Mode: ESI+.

MsmsSpectrum(Id="S1", PrecursorMz=371.2433, Charge="1+", msms=[(317.211, 100, "C20H29O3+ loss of 3 H2O"), (81.070, 73, "C6H9+"), (133.101, 63, "C10H13+"), (335.221, 62, "C20H31O4+ loss of 2 H2O"), (107.085, 60, "C8H11+"), (299.199, 58, "C20H27O2+ loss of H8O4"), (95.086, 56, "C7H11+"), (119.085, 55, "C9H11+"), (93.070, 42, "C7H9+"), (69.070, 41, "C5H9+"), (105.070, 40, "C8H9+"), (121.101, 39, "C9H13+"), (109.101, 38, "C8H13+"), (67.054, 32, "C5H7+"), (114.066, 29), (301.178, 28), (145.101, 28, "C11H13+"), (79.054, 28, "C6H7+"), (159.117, 28, "C12H15+"), (135.117, 27, "C10H15+"), (123.117, 27, "C9H15+"), (147.117, 26, "C11H15+")])
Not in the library, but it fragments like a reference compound (CC1CCC2(CO)C(C(=O)O)=CCCC2C1(C)CCC(CO)CCO) offset by +15.9949 = +O. That gives C20H34O6 ([M+H]+). Treat the relationship as a lead only. tR 4.9 min.

MsmsSpectrum(Id="S2", PrecursorMz=295.1896, Charge="1+", msms=[(259.169, 100, "C17H23O2+ loss of 2 H2O"), (217.159, 60, "C15H21O+ loss of C2H6O3"), (161.096, 49, "C11H13O+ loss of C6H14O3"), (231.175, 47, "C16H23O+ loss of CH2O2 + H2O"), (235.170, 37, "C15H23O2+ loss of C2H4O2"), (277.179, 36, "C17H25O3+ loss of H2O"), (119.085, 31, "C9H11+ loss of C8H16O4"), (133.101, 29, "C10H13+ loss of C7H14O4"), (213.163, 26, "C16H21+ loss of CH6O4"), (105.070, 26, "C8H9+ loss of C9H18O4"), (147.080, 25, "C10H11O+ loss of C7H16O3"), (95.085, 25, "C7H11+"), (81.070, 24, "C6H9+"), (93.070, 22, "C7H9+"), (249.185, 21, "C16H25O2+ loss of CH2O2"), (127.037, 21), (157.101, 21, "C12H13+ loss of C5H14O4"), (295.185, 20), (67.054, 20, "C5H7+"), (121.101, 20, "C9H13+ loss of C8H14O4"), (241.158, 19, "C17H21O+ loss of 3 H2O"), (199.148, 19, "C15H19+ loss of C2H8O4")])
The ion is C17H27O4+. Confidence 0.96. tR 4.9 min.

MsmsSpectrum(Id="S3", PrecursorMz=381.2635, Charge="1+", msms=[(69.070, 100, "C5H9+"), (207.138, 84, "C13H19O2+ loss of C9H18O3"), (81.070, 67, "C6H9+"), (114.066, 64), (95.086, 54, "C7H11+"), (123.081, 45, "C8H11O+"), (161.132, 43, "C12H17+"), (139.112, 39, "C9H15O+"), (189.128, 38, "C13H17O+ loss of C9H20O4"), (163.112, 29, "C11H15O+"), (111.044, 29, "C6H7O2+"), (107.085, 28, "C8H11+"), (133.101, 28, "C10H13+"), (121.101, 26, "C9H13+"), (327.194, 26), (119.085, 25, "C9H11+"), (105.070, 25, "C8H9+"), (159.117, 24, "C12H15+"), (145.101, 23, "C11H13+"), (109.101, 23, "C8H13+"), (135.117, 23, "C10H15+"), (178.159, 22)])
The ion is C22H37O5+. Confidence 1.00. tR 4.9 min.

MsmsSpectrum(Id="S4", PrecursorMz=495.2562, Charge="1+", msms=[(319.223, 100, "C18H32NaO3+ loss of C6H8O6"), (319.188, 20, "C17H28NaO4+ loss of C7H12O5"), (114.066, 15), (495.256, 10, "precursor"), (320.227, 10), (199.021, 9, "C6H8NaO6+"), (95.085, 7, "C7H11+"), (217.033, 4), (81.070, 4), (107.086, 4), (283.241, 4), (123.117, 3), (301.252, 3), (121.101, 3), (301.216, 2), (109.101, 2), (119.085, 2), (223.207, 2)])
Ion C24H40NaO9+, likely [M+Na]+ of C24H40O9; structure open. Confidence 0.95. tR 5.0 min.

MsmsSpectrum(Id="S5", PrecursorMz=399.2743, Charge="1+", msms=[(81.070, 100, "C6H9+"), (85.065, 84, "C5H9O+"), (95.085, 63, "C7H11+"), (99.081, 56, "C6H11O+"), (133.101, 51, "C10H13+"), (327.231, 45, "C22H31O2+ loss of H8O4"), (93.070, 44, "C7H9+"), (345.242, 40, "C22H33O3+ loss of 3 H2O"), (147.117, 35, "C11H15+"), (109.101, 34, "C8H13+"), (69.070, 32, "C5H9+"), (135.117, 31, "C10H15+"), (107.085, 30, "C8H11+"), (175.112, 29, "C12H15O+"), (105.070, 29, "C8H9+"), (107.049, 28, "C7H7O+"), (67.055, 26, "C5H7+"), (121.101, 26, "C9H13+"), (111.044, 25, "C6H7O2+"), (131.086, 25, "C10H11+"), (149.096, 24, "C10H13O+"), (145.101, 23, "C11H13+")])
Ion C22H39O6+, likely [M+H]+ of C22H38O6; structure open. Confidence 0.85. tR 5.0 min.

MsmsSpectrum(Id="S6", PrecursorMz=504.2786, Charge="1+", msms=[(275.200, 100, "C18H27O2+"), (293.211, 35, "C18H29O3+"), (257.189, 22, "C18H25O+"), (81.070, 21, "C6H9+"), (114.066, 20), (95.086, 17, "C7H11+"), (276.203, 16), (67.055, 16, "C5H7+"), (173.133, 9, "C13H17+"), (123.117, 8, "C9H15+"), (159.117, 8, "C12H15+"), (311.221, 8, "C18H31O4+ loss of C6H11NO6"), (133.101, 7, "C10H13+"), (135.116, 7, "C10H15+"), (145.101, 6, "C11H13+"), (147.116, 6, "C11H15+"), (247.204, 6, "C17H27O+"), (229.195, 6, "C17H25+"), (107.085, 6, "C8H11+"), (121.101, 6, "C9H13+"), (109.102, 6, "C8H13+"), (69.070, 6, "C5H9+")])
Ion C24H42NO10+, likely [M+NH4]+ of C24H38O10; structure open. Confidence 0.92. tR 5.1 min.

MsmsSpectrum(Id="S7", PrecursorMz=404.2102, Charge="1+", msms=[(122.027, 100, "C3H8NO2S+"), (125.060, 83, "C7H9O2+"), (130.050, 63, "C5H8NO3+"), (164.038, 49, "C5H10NO3S+"), (95.086, 26, "C7H11+"), (223.170, 22, "C14H23O2+ loss of C5H11NO4S"), (121.101, 20, "C9H13+"), (81.070, 20, "C6H9+"), (88.040, 18, "C3H6NO2+"), (107.086, 18, "C8H11+"), (111.044, 10, "C6H7O2+"), (93.070, 10, "C7H9+"), (177.164, 9, "C13H21+"), (67.055, 8, "C5H7+"), (119.086, 7, "C9H11+"), (143.095, 7), (161.133, 7, "C12H17+"), (241.180, 7, "C14H25O3+ loss of C5H9NO3S"), (109.101, 7, "C8H13+"), (237.808, 6), (97.102, 6, "C7H13+"), (105.070, 6, "C8H9+")])
Ion C19H34NO6S+, likely [M+H]+ of C19H33NO6S; structure open. Likely class: Carboxylic acids and derivatives. Confidence 0.94. tR 5.1 min.

MsmsSpectrum(Id="S8", PrecursorMz=244.2627, Charge="1+", msms=[(244.263, 100, "precursor"), (62.060, 24, "C2H8NO+ loss of C13H26"), (57.070, 14, "C4H9+ loss of C11H25NO"), (71.086, 11, "C5H11+ loss of C10H23NO"), (85.101, 5, "C6H13+ loss of C9H21NO"), (163.003, 5), (83.022, 3), (69.070, 2, "C5H9+ loss of C10H25NO"), (95.085, 2, "C7H11+ loss of C8H23NO"), (121.101, 2), (61.040, 2), (191.106, 2), (67.055, 2, "C5H7+ loss of C10H27NO"), (178.976, 1), (116.997, 1), (97.101, 1, "C7H13+ loss of C8H21NO"), (131.085, 1), (120.081, 1), (180.976, 1), (132.970, 1), (145.101, 1), (160.965, 1)])
Ion C15H34NO+, likely [M+H]+ of C15H33NO; structure open. Confidence 0.93. tR 5.2 min.
Possible structures for C15H33NO [M+H]+ (probability): 2-(tridecan-2-ylamino)ethanol, CCCCCCCCCCCC(C)NCCO, p=0.15; something else, p=0.85

MsmsSpectrum(Id="S9", PrecursorMz=281.2469, Charge="1+", msms=[(245.226, 100, "C18H29+ loss of 2 H2O"), (69.070, 99, "C5H9+"), (83.086, 94, "C6H11+ loss of C12H22O2"), (81.070, 90, "C6H9+"), (97.101, 89, "C7H13+ loss of C11H20O2"), (95.085, 78, "C7H11+ loss of C11H22O2"), (263.237, 64, "C18H31O+ loss of H2O"), (109.101, 60, "C8H13+ loss of C10H20O2"), (133.101, 54, "C10H13+ loss of C8H20O2"), (147.117, 48, "C11H15+ loss of C7H18O2"), (57.070, 48, "C4H9+"), (119.086, 43, "C9H11+ loss of C9H22O2"), (161.132, 42), (121.101, 37, "C9H13+ loss of C9H20O2"), (67.055, 36, "C5H7+"), (123.117, 35, "C9H15+ loss of C9H18O2"), (71.086, 35, "C5H11+"), (111.117, 35, "C8H15+ loss of C10H18O2"), (55.055, 35, "C4H7+"), (93.070, 34, "C7H9+ loss of C11H24O2"), (149.133, 31, "C11H17+ loss of C7H16O2"), (107.086, 31, "C8H11+ loss of C10H22O2")])
The ion is C18H33O2+. Likely class: Fatty Acyls. Confidence 1.00. tR 5.2 min.

MsmsSpectrum(Id="S10", PrecursorMz=497.2715, Charge="1+", msms=[(321.240, 100, "C18H34NaO3+ loss of C6H8O6"), (497.271, 13, "precursor"), (199.021, 10, "C6H8NaO6+"), (322.244, 10), (114.066, 4), (217.032, 3), (163.000, 3), (181.011, 3)])
Ion C24H42NaO9+, likely [M+Na]+ of C24H42O9; structure open. Confidence 0.99. tR 5.2 min.

MsmsSpectrum(Id="S11", PrecursorMz=457.2789, Charge="1+", msms=[(245.226, 100, "C18H29+"), (263.237, 88, "C18H31O+ loss of C6H10O7"), (95.085, 75, "C7H11+"), (81.070, 74, "C6H9+"), (97.101, 69, "C7H13+"), (83.086, 62, "C6H11+"), (109.101, 47, "C8H13+"), (69.070, 44, "C5H9+"), (133.101, 42, "C10H13+"), (57.070, 38, "C4H9+"), (147.117, 35, "C11H15+"), (71.086, 34, "C5H11+"), (121.101, 34, "C9H13+"), (123.117, 34, "C9H15+"), (111.117, 28, "C8H15+"), (55.055, 27, "C4H7+"), (67.055, 26, "C5H7+"), (93.070, 25, "C7H9+"), (107.085, 25, "C8H11+"), (141.018, 24, "C6H5O4+"), (119.086, 24, "C9H11+"), (149.133, 22, "C11H17+")])
The ion is C24H41O8+. Confidence 0.98. tR 5.2 min.

MsmsSpectrum(Id="S12", PrecursorMz=324.2162, Charge="1+", msms=[(324.216, 100, "precursor"), (288.196, 51, "C18H26NO2+ loss of 2 H2O"), (306.206, 45, "C18H28NO3+ loss of H2O"), (138.128, 34, "C9H16N+ loss of C9H14O4"), (150.128, 26, "C10H16N+ loss of C8H14O4"), (95.085, 16, "C7H11+"), (264.195, 13, "C16H26NO2+ loss of C2H4O2"), (109.101, 12, "C8H13+"), (123.081, 12, "C8H11O+"), (69.070, 11, "C5H9+"), (105.070, 11, "C8H9+"), (81.070, 10, "C6H9+"), (85.065, 9, "C5H9O+"), (270.184, 9, "C18H24NO+ loss of 3 H2O"), (67.054, 8, "C5H7+"), (108.044, 8, "C6H6NO+"), (119.086, 8, "C9H11+"), (182.118, 8, "C10H16NO2+ loss of C8H14O2"), (107.085, 7, "C8H11+"), (195.101, 7, "C11H15O3+ loss of C7H15NO"), (57.070, 6, "C4H9+"), (85.959, 6)])
The ion is C18H30NO4+. Confidence 0.99. tR 5.3 min.

MsmsSpectrum(Id="S13", PrecursorMz=317.2107, Charge="1+", msms=[(121.101, 100, "C9H13+ loss of C11H16O3"), (317.211, 94, "precursor"), (95.085, 93, "C7H11+"), (107.085, 87, "C8H11+"), (119.085, 77, "C9H11+ loss of C11H18O3"), (81.070, 73, "C6H9+"), (203.180, 67), (189.164, 60, "C14H21+ loss of C6H8O3"), (299.201, 59, "C20H27O2+ loss of H2O"), (149.133, 55, "C11H17+ loss of C9H12O3"), (123.117, 54, "C9H15+ loss of C11H14O3"), (133.101, 53, "C10H13+ loss of C10H16O3"), (93.070, 53, "C7H9+"), (135.117, 51, "C10H15+ loss of C10H14O3"), (109.101, 45, "C8H13+"), (127.039, 43), (147.117, 41, "C11H15+ loss of C9H14O3"), (113.023, 31), (161.132, 30, "C12H17+ loss of C8H12O3"), (105.070, 19, "C8H9+"), (145.101, 19, "C11H13+ loss of C9H16O3"), (243.137, 19)])
Level 3: related to the [M+H-H2O]+ ion of terpestacin, CC1=CCC2(C)C(=O)C(O)=C(C(C)CO)C2CC=C(C)C(O)CCC(C)=CCC1, with -C5H8 (-68.0626 Da). That gives C20H29O3+. The formula is firmer than the structure. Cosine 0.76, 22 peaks. tR 5.3 min.

MsmsSpectrum(Id="S14", PrecursorMz=279.1947, Charge="1+", msms=[(261.184, 100, "C17H25O2+ loss of H2O"), (219.138, 77, "C14H19O2+ loss of C3H8O"), (243.174, 55, "C17H23O+ loss of 2 H2O"), (215.180, 45, "C16H23+ loss of CH2O2 + H2O"), (131.086, 45, "C10H11+ loss of C7H16O3"), (145.101, 41, "C11H13+ loss of C6H14O3"), (159.117, 32, "C12H15+ loss of C5H12O3"), (149.023, 31), (91.054, 31, "C7H7+ loss of C10H20O3"), (279.195, 30, "precursor"), (201.164, 29, "C15H21+ loss of C2H6O3"), (81.070, 29, "C6H9+ loss of C11H18O3"), (121.101, 28, "C9H13+ loss of C8H14O3"), (95.085, 27, "C7H11+ loss of C10H16O3"), (117.070, 26, "C9H9+ loss of C8H18O3"), (93.070, 25, "C7H9+ loss of C10H18O3"), (67.055, 17, "C5H7+"), (165.091, 16, "C10H13O2+ loss of C7H14O"), (109.101, 16, "C8H13+ loss of C9H14O3"), (177.128, 16, "C12H17O+ loss of C5H10O2"), (119.085, 16, "C9H11+ loss of C8H16O3"), (107.085, 15, "C8H11+ loss of C9H16O3")])
The ion is C17H27O3+. Confidence 1.00. tR 5.4 min.

MsmsSpectrum(Id="S15", PrecursorMz=261.1844, Charge="1+", msms=[(261.185, 100, "precursor"), (243.174, 51, "C17H23O+ loss of H2O"), (145.101, 33, "C11H13+ loss of C6H12O2"), (201.164, 28, "C15H21+ loss of C2H4O2"), (131.085, 28, "C10H11+ loss of C7H14O2"), (177.127, 27, "C12H17O+ loss of C5H8O"), (61.040, 25), (215.179, 24, "C16H23+ loss of CH2O2"), (119.085, 15, "C9H11+ loss of C8H14O2"), (173.096, 13, "C12H13O+ loss of C5H12O"), (91.054, 13, "C7H7+ loss of C10H18O2"), (159.117, 13, "C12H15+ loss of C5H10O2"), (120.081, 11), (147.117, 10, "C11H15+ loss of C6H10O2"), (117.070, 10, "C9H9+ loss of C8H16O2"), (83.049, 9, "C5H7O+ loss of C12H18O"), (109.101, 8, "C8H13+ loss of C9H12O2"), (121.102, 8, "C9H13+ loss of C8H12O2"), (225.163, 7, "C17H21+ loss of 2 H2O"), (163.112, 7, "C11H15O+ loss of C6H10O"), (187.112, 7, "C13H15O+ loss of C4H10O"), (228.950, 7)])
Level 4: C17H25O2+. May be an in-source fragment of S14. tR 5.4 min.

MsmsSpectrum(Id="S16", PrecursorMz=272.2580, Charge="1+", msms=[(72.081, 100, "C4H10N+"), (227.200, 46, "C14H27O2+ loss of C2H7N"), (272.258, 26, "precursor"), (90.091, 24, "C4H12NO+ loss of C12H22O"), (95.086, 5, "C7H11+ loss of C9H23NO2"), (57.071, 4, "C4H9+")])
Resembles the [M+H]+ spectrum of Lauryl diethanolamide (CCCCCCCCCCCC(=O)N(CCO)CCO, m/z 288.2533); the precursor differs by -O. Ion C16H34NO2+, neutral C16H33NO2. Probably one oxygen fewer (a deoxy form); the site is not known. The scaffold is a hypothesis. tR 5.4 min.

MsmsSpectrum(Id="S17", PrecursorMz=354.2276, Charge="1+", msms=[(148.060, 100, "C5H10NO4+"), (130.050, 73, "C5H8NO3+"), (81.070, 42, "C6H9+"), (102.055, 38, "C4H8NO2+"), (308.900, 33), (95.085, 31, "C7H11+"), (67.055, 29, "C5H7+"), (133.101, 29, "C10H13+"), (84.044, 17, "C4H6NO+"), (99.080, 14, "C6H11O+"), (189.164, 12, "C14H21+ loss of C5H11NO5"), (109.101, 10, "C8H13+"), (121.101, 10, "C9H13+"), (354.227, 10, "precursor"), (123.117, 9, "C9H15+"), (107.086, 9, "C8H11+"), (113.008, 8), (207.173, 8), (202.105, 8), (103.076, 8), (69.070, 7, "C5H9+"), (90.050, 6)])
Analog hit: FA 13:1 amide of glutamic acid | [M+H]+ | delta +12.0000 | +C. That gives C19H31NO5 ([M+H]+). The scaffold is a hypothesis. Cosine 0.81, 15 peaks. tR 5.5 min.

MsmsSpectrum(Id="S18", PrecursorMz=480.2798, Charge="1+", msms=[(169.122, 100, "C10H17O2+"), (187.133, 60, "C10H19O3+"), (133.101, 50, "C10H13+"), (151.112, 36, "C10H15O+"), (141.127, 27, "C9H17O+"), (109.101, 27, "C8H13+"), (107.086, 9, "C8H11+"), (81.070, 7, "C6H9+"), (123.117, 6, "C9H15+"), (170.126, 4), (85.028, 4), (91.054, 4), (105.070, 3), (93.070, 3), (188.136, 3), (67.054, 3), (69.070, 3), (447.346, 3), (127.075, 3), (134.105, 3)])
Ion C22H42NO10+, likely [M+NH4]+ of C22H38O10; structure open. Likely class: Fatty Acyls. Confidence 0.96. tR 5.5 min.

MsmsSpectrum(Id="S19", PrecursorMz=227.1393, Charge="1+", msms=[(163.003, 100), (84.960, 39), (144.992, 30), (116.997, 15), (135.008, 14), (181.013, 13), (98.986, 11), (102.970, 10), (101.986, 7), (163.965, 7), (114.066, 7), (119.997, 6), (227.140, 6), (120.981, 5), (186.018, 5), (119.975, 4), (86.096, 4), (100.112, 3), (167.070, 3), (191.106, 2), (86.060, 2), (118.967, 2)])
Not annotated. tR 6.0 min.

MsmsSpectrum(Id="S20", PrecursorMz=440.4095, Charge="1+", msms=[(440.410, 100, "precursor"), (340.321, 90, "C21H42NO2+ loss of C6H12O"), (283.262, 54, "C18H35O2+ loss of C9H19NO"), (62.061, 22, "C2H8NO+"), (102.091, 20, "C5H12NO+"), (87.044, 9, "C4H7O2+"), (300.290, 9, "C18H38NO2+ loss of C9H16O"), (341.326, 8), (262.944, 8), (57.070, 7, "C4H9+"), (401.234, 6), (424.857, 6), (129.064, 6), (80.948, 6), (123.116, 6, "C9H15+"), (277.089, 6), (84.081, 5, "C5H10N+"), (54.904, 5)])
Ion C27H54NO3+, likely [M+H]+ of C27H53NO3; structure open. Confidence 0.95. tR 6.8 min.
Possible structures for C27H53NO3 [M+H]+ (probability): CCCCCCCCCCCCCCCC(=O)OCCN1C(C)(C)CC(O)CC1(C)C (in silico), p=0.20; something else, p=0.80

MsmsSpectrum(Id="S21", PrecursorMz=338.3414, Charge="1+", msms=[(256.264, 100, "C16H34NO+ loss of C6H10"), (338.341, 87, "precursor"), (117.914, 6), (101.059, 6), (289.734, 5), (123.960, 5)])
The ion is C22H44NO+. Confidence 0.98. tR 8.8 min.
Possible structures for C22H43NO [M+H]+ (probability): N-cyclohexylhexadecanamide, CCCCCCCCCCCCCCCC(=O)NC1CCCCC1, p=0.28; something else, p=0.72

MsmsSpectrum(Id="S22", PrecursorMz=340.3570, Charge="1+", msms=[(340.358, 100, "precursor"), (88.076, 17, "C4H10NO+"), (71.086, 4, "C5H11+"), (80.948, 3), (316.155, 3)])
The ion is C22H46NO+. Confidence 0.94. tR 9.2 min.
Possible structures for C22H45NO [M+H]+ (probability): 4-octadecylmorpholine, CCCCCCCCCCCCCCCCCCN1CCOCC1, p=0.16; Docosanamide, CCCCCCCCCCCCCCCCCCCCCC(N)=O, p=0.07; 4-(16-methylheptadecyl)morpholine, CC(C)CCCCCCCCCCCCCCCN1CCOCC1, p=0.07; something else, p=0.70

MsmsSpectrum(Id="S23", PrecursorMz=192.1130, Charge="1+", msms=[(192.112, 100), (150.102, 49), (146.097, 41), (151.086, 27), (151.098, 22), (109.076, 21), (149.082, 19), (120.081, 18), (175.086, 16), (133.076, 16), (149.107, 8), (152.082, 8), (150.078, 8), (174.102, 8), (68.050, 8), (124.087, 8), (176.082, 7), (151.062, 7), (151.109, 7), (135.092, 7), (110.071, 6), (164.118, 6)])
No confident match or formula. tR 11.7 min.

MsmsSpectrum(Id="S24", PrecursorMz=210.1237, Charge="1+", msms=[(150.102, 100, "C8H12N3+ loss of C2H4O2"), (151.087, 59, "C8H11N2O+ loss of C2H5NO"), (210.124, 52, "precursor"), (109.076, 44, "C6H9N2+ loss of C4H7NO2"), (150.066, 41, "C7H8N3O+ loss of C3H8O"), (59.061, 40, "C2H7N2+ loss of C8H9NO2"), (124.087, 39, "C6H10N3+ loss of C4H6O2"), (151.123, 36, "C9H15N2+ loss of CHNO2"), (70.065, 32, "C4H8N+ loss of C6H8N2O2"), (168.113, 30, "C8H14N3O+ loss of C2H2O"), (125.082, 30), (86.060, 30, "C4H8NO+ loss of C6H8N2O"), (192.112, 24, "C10H14N3O+ loss of H2O"), (126.078, 13), (110.060, 12, "C6H8NO+ loss of C4H8N2O"), (123.092, 11, "C7H11N2+ loss of C3H5NO2"), (83.061, 11, "C4H7N2+ loss of C6H9NO2"), (151.097, 11), (151.107, 11), (110.096, 10, "C7H12N+ loss of C3H4N2O2"), (151.061, 10), (150.077, 9)])
Tentative composition C10H16N3O2+. Confidence 0.81. tR 11.8 min.

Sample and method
Source: Homo sapiens
Acquired on: Q Exactive
Study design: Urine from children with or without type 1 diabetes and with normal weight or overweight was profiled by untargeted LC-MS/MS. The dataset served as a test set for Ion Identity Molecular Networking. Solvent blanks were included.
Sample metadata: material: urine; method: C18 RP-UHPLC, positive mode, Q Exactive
Dataset: IIN - Seed Urine Data
MassIVE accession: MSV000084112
